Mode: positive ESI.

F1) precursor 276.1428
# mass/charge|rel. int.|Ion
87.0438|0.273|C4H7O2+
155.0696|1.000|C8H11O3+
173.0801|0.210|C8H13O4+
191.0903|0.035|
241.1063|0.103|C12H17O5+ (loss of H2O + NH3)
259.1164|0.585|C12H19O6+ (loss of NH3)
276.1424|0.182|precursor
Ion formula C12H22NO6+; adduct and structure open. Estimated probability 1.00. Observed at 6.8 min.

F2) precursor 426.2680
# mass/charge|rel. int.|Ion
99.0437|0.041|C5H7O2+
101.0593|0.029|
107.0852|0.037|
117.0541|1.000|C5H9O3+
127.0749|0.083|C7H11O2+
161.0804|0.134|C7H13O4+
169.1215|0.391|C10H17O2+
249.1324|0.031|
285.1475|0.025|
331.1518|0.037|
345.1680|0.025|
349.1647|0.023|
363.1790|0.036|
373.1627|0.038|
377.1571|0.028|
391.1730|0.088|
409.1844|0.045|
Ion C19H40NO9+, likely [M+NH4]+ of C19H36O9; structure open. Estimated probability 0.93. Observed at 6.9 min.

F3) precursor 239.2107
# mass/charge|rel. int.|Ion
75.0552|0.104|C2H7N2O+
83.0853|0.012|C6H11+
157.1330|0.167|C8H17N2O+ (loss of C6H10)
239.2108|1.000|precursor
Ion C14H27N2O+, likely [M+H]+ of C14H26N2O; structure open. Estimated probability 0.96. Observed at 6.9 min.

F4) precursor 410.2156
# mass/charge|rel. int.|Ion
163.1111|0.089|C11H15O+
165.0905|0.097|C10H13O2+
171.1159|0.093|C13H15+
205.1214|0.199|C13H17O2+
229.1219|0.085|C15H17O2+
269.1523|0.095|C18H21O2+
283.1682|0.308|C19H23O2+
287.1633|0.100|C18H23O3+
297.1469|0.107|C19H21O3+
301.1432|0.093|C18H21O4+
301.1770|0.101|
311.1628|0.284|C20H23O3+ (loss of CH9NO4)
313.1786|0.092|C20H25O3+ (loss of CH7NO4)
315.1588|0.467|C19H23O4+ (loss of C2H9NO3)
329.1374|0.088|C19H21O5+ (loss of C2H11NO2)
329.1734|0.427|C20H25O4+ (loss of CH7NO3)
331.1891|0.092|C20H27O4+ (loss of CH5NO3)
333.1670|0.184|C19H25O5+ (loss of C2H7NO2)
339.1574|0.349|C21H23O4+ (loss of H9NO3)
347.1826|0.374|C20H27O5+ (loss of CH5NO2)
357.1680|0.698|C21H25O5+ (loss of 2 H2O + NH3)
357.2066|0.188|
361.1633|0.109|C20H25O6+ (loss of CH7NO)
375.1407|0.136|
375.1784|0.957|C21H27O6+ (loss of H2O + NH3)
375.2169|0.130|
393.1480|0.141|
393.1906|1.000|C21H29O7+ (loss of NH3)
Ion C21H32NO7+, likely [M+NH4]+ of C21H28O7; structure open. Estimated probability 0.94. Observed at 7.0 min.

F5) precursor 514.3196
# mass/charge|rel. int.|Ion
83.0490|0.023|
97.1009|0.031|
99.0436|0.035|
101.0592|0.033|
103.0386|0.021|
107.0851|0.034|
117.0541|1.000|C5H9O3+
121.1004|0.022|
123.0803|0.021|
127.0750|0.096|C7H11O2+
161.0804|0.129|C7H13O4+
169.1216|0.539|C10H17O2+
177.0904|0.022|
211.1105|0.020|
479.2303|0.023|
Ion C23H48NO11+, likely [M+NH4]+ of C23H44O11; structure open. Estimated probability 0.93. Observed at 7.1 min.

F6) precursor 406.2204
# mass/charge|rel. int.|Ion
81.0698|0.031|
84.1031|0.035|
107.0851|0.046|C8H11+
169.0859|0.035|
201.0911|0.052|C13H13O2+
217.1209|0.037|
241.1203|0.051|C16H17O2+
257.8065|0.037|
269.1512|0.033|
283.1678|0.136|C19H23O2+
297.1826|0.036|
301.1786|0.380|C19H25O3+
311.1618|0.048|C20H23O3+ (loss of C2H9NO3)
325.1783|0.137|C21H25O3+ (loss of CH7NO3)
329.1354|0.064|
329.1732|1.000|C20H25O4+ (loss of C2H7NO2)
343.1516|0.058|C20H23O5+ (loss of C2H9NO)
343.1887|0.159|C21H27O4+ (loss of CH5NO2)
353.1742|0.159|C22H25O4+ (loss of 2 H2O + NH3)
361.1988|0.079|C21H29O5+ (loss of CH3NO)
371.1458|0.117|
371.1841|0.341|C22H27O5+ (loss of H2O + NH3)
388.1739|0.049|
389.1556|0.166|
389.1953|0.459|C22H29O6+ (loss of NH3)
406.2263|0.145|
Ion C22H32NO6+, likely [M+NH4]+ of C22H28O6; structure open. Estimated probability 0.96. Observed at 7.2 min.

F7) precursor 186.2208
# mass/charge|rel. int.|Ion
84.9595|0.102|
85.1010|1.000|C6H13+
99.1165|0.082|C7H15+ (loss of C5H13N)
113.1321|0.036|
186.2212|0.168|precursor
Ion formula C12H28N+; adduct and structure open. Likely class: Organonitrogen compounds. Estimated probability 0.99. Observed at 7.2 min.

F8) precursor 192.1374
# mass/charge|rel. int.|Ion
91.0539|0.020|
100.0239|0.016|
100.0753|0.151|C5H10NO+ (loss of C7H8)
119.0487|0.705|C8H7O+ (loss of C4H11N)
128.0188|0.085|
133.0643|0.036|C9H9O+ (loss of C3H9N)
192.1375|1.000|precursor
[M+H]+ of C12H17NO: DEET, CCN(CC)C(=O)c1cccc(C)c1, or an isomer much like it. Likely class: Benzene and substituted derivatives. Estimated probability 0.91. Observed at 7.3 min.
Possible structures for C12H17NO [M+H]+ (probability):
0.46 DEET, CCN(CC)C(=O)c1cccc(C)c1
0.54 none of these

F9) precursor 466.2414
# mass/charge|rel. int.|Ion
107.0852|0.290|C8H11+
109.0645|0.237|C7H9O+
119.0853|0.271|C9H11+
121.1012|0.197|C9H13+
135.0798|0.279|C9H11O+
139.0750|0.133|C8H11O2+
161.0953|0.265|C11H13O+
163.1113|0.147|C11H15O+
173.0947|0.143|C12H13O+
175.1110|0.272|C12H15O+
187.1109|0.135|C13H15O+
189.1264|0.241|C13H17O+
217.1214|0.279|C14H17O2+
285.1462|0.135|C18H21O3+
315.1575|0.270|C19H23O4+
343.1523|0.239|
357.1693|0.147|C21H25O5+
361.1612|0.674|
367.1873|0.147|
371.1838|0.373|C22H27O5+ (loss of C2H9NO3)
385.2008|0.460|C23H29O5+ (loss of CH7NO3)
403.2101|0.396|C23H31O6+ (loss of CH5NO2)
413.1925|0.377|C24H29O6+ (loss of 2 H2O + NH3)
417.1878|0.262|C23H29O7+ (loss of CH7NO)
425.1914|0.317|
431.2040|1.000|C24H31O7+ (loss of H2O + NH3)
449.1715|0.325|
449.2177|0.359|
Ion C24H36NO8+, likely [M+NH4]+ of C24H32O8; structure open. Estimated probability 0.99. Observed at 7.4 min.

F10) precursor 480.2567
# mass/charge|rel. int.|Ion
107.0850|0.238|C8H11+
109.0641|0.202|C7H9O+
123.0799|0.444|C8H11O+
125.0592|0.230|C7H9O2+
133.1010|0.207|C10H13+
147.0799|0.192|C10H11O+
149.0954|0.238|C10H13O+
151.0744|0.192|C9H11O2+
159.1165|0.207|C12H15+
163.0746|0.208|C10H11O2+
175.1112|0.185|C12H15O+
187.1109|0.222|C13H15O+
198.1265|0.643|C14H16N+
205.1206|0.194|C13H17O2+
241.1216|0.206|C16H17O2+
311.1618|0.212|
357.1667|0.202|
357.2053|0.209|C22H29O4+
371.1847|0.238|C22H27O5+
399.1768|0.417|
399.2198|0.208|
417.1843|0.192|
427.2090|1.000|C25H31O6+ (loss of 2 H2O + NH3)
431.2062|0.220|C24H31O7+ (loss of CH7NO)
445.1728|0.315|
445.2282|0.910|
463.1924|0.615|
463.2416|0.209|
Ion formula C25H38NO8+; adduct and structure open. Estimated probability 0.91. Observed at 7.4 min.

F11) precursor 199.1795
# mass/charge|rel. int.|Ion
83.0853|0.085|C6H11+
100.0752|0.323|C5H10NO+ (loss of C6H13N)
100.1116|0.144|C6H14N+ (loss of C5H9NO)
117.1017|0.181|C5H13N2O+ (loss of C6H10)
125.0020|0.026|
158.0025|0.013|
199.1795|1.000|precursor
Ion C11H23N2O+, likely [M+H]+ of C11H22N2O; structure open. Estimated probability 0.92. Observed at 7.5 min.

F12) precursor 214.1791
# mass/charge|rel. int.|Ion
79.0540|0.073|C6H7+
81.0697|0.406|C6H9+
83.0491|0.026|C5H7O+
83.0852|0.037|C6H11+
84.0805|0.036|C5H10N+
85.0644|0.022|C5H9O+
86.0598|0.020|C4H8NO+
91.0538|0.119|C7H7+
93.0694|0.051|C7H9+
95.0851|0.144|C7H11+
97.0644|0.055|C6H9O+
99.0801|0.042|C6H11O+
100.0755|0.023|C5H10NO+
105.0694|0.161|C8H9+
107.0851|0.051|C8H11+
114.0907|0.022|C6H12NO+
119.0850|0.165|C9H11+ (loss of C3H13NO2)
121.1006|0.112|C9H13+ (loss of C3H11NO2)
123.1162|0.091|C9H15+ (loss of C3H9NO2)
135.1161|0.031|C10H15+ (loss of C2H9NO2)
137.1317|0.028|C10H17+ (loss of C2H7NO2)
147.1161|0.311|C11H15+ (loss of CH9NO2)
162.1271|0.031|C11H16N+ (loss of CH8O2)
164.1429|0.069|C11H18N+ (loss of CH6O2)
165.1267|0.148|C11H17O+ (loss of CH7NO)
182.1531|0.225|C11H20NO+ (loss of CH4O)
197.1527|0.147|C12H21O2+ (loss of NH3)
214.1792|1.000|precursor
Ion formula C12H24NO2+; adduct and structure open. Estimated probability 1.00. Observed at 7.6 min.

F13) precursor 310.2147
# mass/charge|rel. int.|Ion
100.1117|0.337|C6H14N+
105.0694|0.036|
133.0642|0.937|C9H9O+
211.1110|1.000|C15H15O+ (loss of C6H13N)
310.2150|0.417|precursor
Ion C21H28NO+, likely [M+H]+ of C21H27NO; structure open. Estimated probability 0.95. Observed at 7.9 min.

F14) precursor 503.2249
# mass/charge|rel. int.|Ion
95.0850|0.069|C7H11+
107.0849|0.205|C8H11+
109.0646|0.098|C7H9O+
119.0853|0.094|C9H11+
121.1007|0.100|C9H13+
123.0801|0.167|C8H11O+
133.1013|0.087|C10H13+
135.0800|0.172|C9H11O+
147.0793|0.189|C10H11O+
151.0756|0.071|C9H11O2+
159.1163|0.169|C12H15+
163.0748|0.076|C10H11O2+
173.0960|0.081|C12H13O+
175.0744|0.079|C11H11O2+
175.1111|0.094|C12H15O+
185.0956|0.075|C13H13O+
187.1108|0.074|C13H15O+
199.1112|0.166|C14H15O+
201.1266|0.172|C14H17O+
225.1269|0.253|C16H17O+
227.1049|0.070|C15H15O2+
229.1208|0.197|C15H17O2+
241.1210|0.092|C16H17O2+
243.1378|0.171|C16H19O2+
281.1513|0.070|C19H21O2+
397.1975|0.070|
425.1937|0.423|C25H29O6+ (loss of C2H6O3)
443.2040|1.000|C25H31O7+ (loss of C2H4O2)
Ion formula C27H35O9+; adduct and structure open. Estimated probability 0.90. Observed at 7.9 min.

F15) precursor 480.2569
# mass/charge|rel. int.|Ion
107.0852|0.177|C8H11+
119.0852|0.088|C9H11+
123.0797|0.076|C8H11O+
135.0799|0.178|C9H11O+
145.1007|0.074|C11H13+
147.0798|0.222|C10H11O+
153.0907|0.169|C9H13O2+
159.1170|0.081|C12H15+
165.0914|0.203|
175.1114|0.091|C12H15O+
177.0903|0.100|C11H13O2+
193.0855|0.078|C11H13O3+
215.1068|0.087|
275.1268|0.085|C16H19O4+
309.1848|0.088|
311.1630|0.076|
339.1945|0.293|C22H27O3+
353.2117|0.098|
363.1919|0.174|
367.1895|0.109|C23H27O4+
371.1825|0.087|C22H27O5+
381.2053|0.444|C24H29O4+ (loss of CH9NO4)
399.2140|1.000|C24H31O5+ (loss of CH7NO3)
401.1915|0.098|
409.1990|0.191|C25H29O5+ (loss of H9NO3)
427.2062|0.338|
445.2236|0.515|
463.2349|0.085|
Ion C25H38NO8+, likely [M+NH4]+ of C25H34O8; structure open. Estimated probability 0.99. Observed at 8.0 min.

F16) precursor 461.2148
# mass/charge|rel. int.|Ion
93.0696|0.091|C7H9+
105.0695|0.080|C8H9+
119.0852|0.213|C9H11+
121.1009|0.070|C9H13+
123.0800|0.074|C8H11O+
133.1005|0.079|C10H13+
147.0801|0.290|C10H11O+
149.0956|0.128|C10H13O+
159.1164|0.086|C12H15+
175.0748|0.405|C11H11O2+
175.1111|0.072|C12H15O+
177.0906|0.141|C11H13O2+
191.0692|0.110|C11H11O3+
193.0853|0.086|C11H13O3+
199.1101|0.095|C14H15O+
203.1058|0.186|C13H15O2+
205.1220|0.095|C13H17O2+
213.1265|0.075|C15H17O+
277.1577|0.069|C20H21O+
333.1845|0.114|C23H25O2+
351.1927|0.147|C23H27O3+
361.1801|0.128|
379.1891|0.316|C24H27O4+ (loss of CH6O4)
397.1994|0.159|C24H29O5+ (loss of CH2O2 + H2O)
407.1834|0.286|C25H27O5+ (loss of 3 H2O)
425.1939|1.000|C25H29O6+ (loss of 2 H2O)
443.2016|0.120|
461.2149|0.998|precursor
Ion C25H33O8+, likely [M+H]+ of C25H32O8; structure open. Estimated probability 0.80. Observed at 8.0 min.

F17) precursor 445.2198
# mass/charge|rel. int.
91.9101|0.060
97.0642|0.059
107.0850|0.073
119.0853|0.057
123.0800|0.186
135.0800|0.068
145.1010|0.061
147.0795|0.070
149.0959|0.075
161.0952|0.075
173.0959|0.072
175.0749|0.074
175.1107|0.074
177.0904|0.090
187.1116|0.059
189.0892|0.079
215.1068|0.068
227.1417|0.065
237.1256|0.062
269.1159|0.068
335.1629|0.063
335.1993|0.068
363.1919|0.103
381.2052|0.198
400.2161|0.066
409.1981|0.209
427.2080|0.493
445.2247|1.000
Unassigned. Observed at 8.1 min.

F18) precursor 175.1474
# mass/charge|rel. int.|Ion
79.0541|0.038|C6H7+ (loss of C7H12)
81.0698|0.109|C6H9+ (loss of C7H10)
88.0212|0.061|
91.0539|0.126|C7H7+ (loss of C6H12)
92.9494|0.009|
93.0697|0.118|C7H9+ (loss of C6H10)
95.0852|0.086|C7H11+ (loss of C6H8)
105.0696|0.144|C8H9+ (loss of C5H10)
107.0850|0.069|C8H11+ (loss of C5H8)
109.1004|0.012|
119.0851|0.299|C9H11+ (loss of C4H8)
121.1007|0.012|
130.0316|0.051|
131.0848|0.007|
133.1007|0.329|C10H13+ (loss of C3H6)
147.0800|0.029|
147.1163|0.166|C11H15+ (loss of C2H4)
173.1323|0.011|
175.1475|1.000|precursor
Ion formula C13H19+; adduct and structure open. Estimated probability 1.00. Observed at 8.1 min.

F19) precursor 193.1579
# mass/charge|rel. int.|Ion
79.0541|0.070|C6H7+
81.0698|0.251|C6H9+
83.0488|0.025|C5H7O+
83.0853|0.045|C6H11+
85.0644|0.039|C5H9O+
91.0539|0.115|C7H7+
93.0696|0.172|C7H9+
95.0852|0.374|C7H11+ (loss of C6H10O)
97.0644|0.058|C6H9O+ (loss of C7H12)
105.0696|0.125|C8H9+ (loss of C5H12O)
107.0853|0.158|C8H11+ (loss of C5H10O)
109.1008|0.198|C8H13+ (loss of C5H8O)
111.0801|0.059|C7H11O+ (loss of C6H10)
119.0485|0.043|
119.0851|0.244|C9H11+ (loss of C4H10O)
120.0522|0.080|
121.1007|0.113|C9H13+ (loss of C4H8O)
123.0799|0.040|C8H11O+ (loss of C5H10)
133.1007|0.272|C10H13+ (loss of C3H8O)
135.1165|0.104|C10H15+ (loss of C3H6O)
137.0957|0.049|C9H13O+ (loss of C4H8)
147.1164|0.164|C11H15+ (loss of C2H6O)
149.1321|0.180|C11H17+ (loss of C2H4O)
175.1476|0.819|C13H19+ (loss of H2O)
193.1578|1.000|precursor
Level 3: related to the [M+H-2H2O]+ ion of 12-Hydroxy lauric acid, O=C(O)CCCCCCCCCCCO, with +C (+12.0000 Da). Ion formula C13H21O+. The scaffold is a hypothesis. Observed at 8.2 min.

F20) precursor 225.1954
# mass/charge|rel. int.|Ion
79.0541|0.034|
81.0698|0.071|C6H9+
84.0804|0.028|
93.0698|0.060|C7H9+
95.0853|0.065|C7H11+
96.0805|0.047|C6H10N+
97.1011|0.024|
101.9498|0.030|
107.0850|0.065|C8H11+
110.0961|0.068|C7H12N+
121.1008|0.059|C9H13+
124.1116|0.119|C8H14N+
135.1162|0.023|
138.1271|0.082|C9H16N+ (loss of C4H9NO)
147.1160|0.021|
160.9865|0.037|
163.1474|0.087|C12H19+ (loss of CH6N2O)
180.1740|1.000|C12H22N+ (loss of CH3NO)
190.1584|0.045|C13H20N+ (loss of H2O + NH3)
208.1691|0.094|C13H22NO+ (loss of NH3)
225.1959|0.095|precursor
Ion C13H25N2O+, likely [M+H]+ of C13H24N2O; structure open. Estimated probability 0.73. Observed at 8.2 min.

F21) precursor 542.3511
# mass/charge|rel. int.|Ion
87.0438|0.037|
89.0593|0.049|C4H9O2+
95.0852|0.032|
103.0388|0.021|
107.0854|0.035|
109.1007|0.047|C8H13+
111.1162|0.041|C8H15+
113.0591|0.078|C6H9O2+
117.0542|1.000|C5H9O3+
133.0850|0.028|
135.1160|0.109|C10H15+
137.0756|0.022|
153.1271|0.092|C10H17O+
161.0805|0.092|C7H13O4+
163.0424|0.021|
197.1528|0.751|C12H21O2+
216.0766|0.022|
222.7550|0.021|
355.1956|0.028|
367.7667|0.022|
370.6737|0.025|
371.0058|0.021|
542.3525|0.029|precursor
Ion C25H52NO11+, likely [M+NH4]+ of C25H48O11; structure open. Estimated probability 0.99. Observed at 8.2 min.

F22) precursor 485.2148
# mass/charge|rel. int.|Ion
93.0697|0.292|C7H9+
95.0850|0.057|C7H11+
109.1008|0.103|C8H13+
119.0850|0.042|C9H11+
121.1007|0.049|C9H13+
123.0806|0.043|C8H11O+
137.0956|0.108|C9H13O+
157.1011|0.039|
165.0906|1.000|C10H13O2+
173.0960|0.092|C12H13O+
187.1111|0.057|C13H15O+
189.0904|0.098|C12H13O2+
190.0987|0.038|
199.0740|0.042|C13H11O2+
201.0899|0.052|C13H13O2+
203.1059|0.048|C13H15O2+
211.1112|0.049|C15H15O+
214.0980|0.117|C14H14O2+•
215.1063|0.056|C14H15O2+
227.1069|0.052|
241.0847|0.149|C15H13O3+
242.0928|0.136|C15H14O3+•
337.1794|0.057|C22H25O3+
355.1902|0.051|C22H27O4+
379.1887|0.110|C24H27O4+
397.1989|0.054|C24H29O5+ (loss of C3H4O3)
407.1840|0.180|C25H27O5+ (loss of C2H6O3)
467.2421|0.114|
Tentative composition C27H33O8+. Estimated probability 0.84. Observed at 8.3 min.

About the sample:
Source given for the study: environmental samples
Instrument: Q Exactive
This injection: setting: Amazon rain-forest soil; material: soil dissolved organic matter; method: C18 reverse phase, positive mode, Q Exactive; extract: solid phase extraction (PPL), methanol
Dataset: Soil DOM
Tags: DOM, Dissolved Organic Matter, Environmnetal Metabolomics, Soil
